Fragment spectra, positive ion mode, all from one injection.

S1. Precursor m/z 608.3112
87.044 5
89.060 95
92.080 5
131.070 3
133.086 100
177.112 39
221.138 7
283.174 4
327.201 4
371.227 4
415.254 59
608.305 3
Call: Ion C24H50NO16+, likely [M+NH4]+ of C24H46O16; structure open. Likely class: Organooxygen compounds. Estimated probability 0.92. Eluted at 8.9 min.
Ranked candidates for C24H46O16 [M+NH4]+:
18% O=C(O)C1OC(OCCOCCOCCOCCOCCOCCOCCOCCOCCO)C(O)C(O)C1O (in silico)
82% other
Peak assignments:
415.254: C18H39O10+
327.201: C14H31O8+
283.174: C12H27O7+
221.138: C10H21O5+
177.112: C8H17O4+
133.086: C6H13O3+
89.060: C4H9O2+
87.044: C4H7O2+

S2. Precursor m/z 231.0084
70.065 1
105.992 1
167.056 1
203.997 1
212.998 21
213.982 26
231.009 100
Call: Ion C9H9Cl2N2O+, likely [M+H]+ of C9H8Cl2N2O; structure open. Estimated probability 0.92. Eluted at 9.0 min.
Peak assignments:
231.009: C9H9Cl2N2O+ precursor
213.982: C9H6Cl2NO+ loss of NH3
212.998: C9H7Cl2N2+ loss of H2O
203.997: C8H8Cl2NO+ loss of HCN
70.065: C4H8N+

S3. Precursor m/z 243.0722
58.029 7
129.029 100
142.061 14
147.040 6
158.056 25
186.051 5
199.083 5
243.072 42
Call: Ion C8H11N4O5+, likely [M+H]+ of C8H10N4O5; structure open. Estimated probability 0.86. Eluted at 9.0 min.
Peak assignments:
243.072: C8H11N4O5+ precursor
199.083: C7H11N4O3+ loss of CO2
186.051: C6H8N3O4+ loss of C2H3NO
158.056: C5H8N3O3+ loss of C3H3NO2
147.040: C4H7N2O4+ loss of C4H4N2O
142.061: C5H8N3O2+
129.029: C4H5N2O3+
58.029: C2H4NO+

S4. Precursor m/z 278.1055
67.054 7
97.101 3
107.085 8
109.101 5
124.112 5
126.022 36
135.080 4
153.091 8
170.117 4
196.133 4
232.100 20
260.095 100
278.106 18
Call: Composition C11H20NO5S+; not identified further. Estimated probability 0.99. Eluted at 9.0 min.
Peak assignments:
278.106: C11H20NO5S+ precursor
260.095: C11H18NO4S+ loss of H2O
232.100: C10H18NO3S+ loss of CH2O2
196.133: C11H18NO2+ loss of H2O3S
170.117: C9H16NO2+
153.091: C9H13O2+
126.022: C2H8NO3S+
124.112: C8H14N+
109.101: C8H13+
107.085: C8H11+
67.054: C5H7+

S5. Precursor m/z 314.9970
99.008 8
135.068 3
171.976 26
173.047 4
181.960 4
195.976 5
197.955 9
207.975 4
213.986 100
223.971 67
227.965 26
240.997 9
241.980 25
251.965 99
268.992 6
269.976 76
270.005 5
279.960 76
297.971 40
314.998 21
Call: Ion C11H12BrN2O4+, likely [M+H]+ of C11H11BrN2O4; structure open. Estimated probability 0.98. Eluted at 8.9 min.
Ranked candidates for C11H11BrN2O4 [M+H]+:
12% NC(CC(=O)c1ccc(Br)cc1NC=O)C(=O)O (in silico)
3% NC(CC(=O)c1cc(Br)ccc1NC=O)C(=O)O (in silico)
85% other
Peak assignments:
314.998: C11H12BrN2O4+ precursor
297.971: C11H9BrNO4+ loss of NH3
279.960: C11H7BrNO3+ loss of H2O + NH3
269.976: C10H9BrNO3+ loss of CH3NO
268.992: C10H10BrN2O2+ loss of CH2O2
251.965: C10H7BrNO2+ loss of CH5NO2
241.980: C9H9BrNO2+ loss of C2H3NO2
240.997: C9H10BrN2O+ loss of C2H2O3
227.965: C8H7BrNO2+ loss of C3H5NO2
223.971: C9H7BrNO+ loss of C2H5NO3
213.986: C8H9BrNO+
207.975: C9H7BrN+
197.955: C7H5BrNO+
195.976: C8H7BrN+
181.960: C7H5BrN+
171.976: C6H7BrN+
99.008: C4H3O3+

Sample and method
Source: Homo sapiens
Preparation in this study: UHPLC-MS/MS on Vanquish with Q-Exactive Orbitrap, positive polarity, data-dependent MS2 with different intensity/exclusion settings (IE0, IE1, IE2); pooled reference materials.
Material: cord serum
Method: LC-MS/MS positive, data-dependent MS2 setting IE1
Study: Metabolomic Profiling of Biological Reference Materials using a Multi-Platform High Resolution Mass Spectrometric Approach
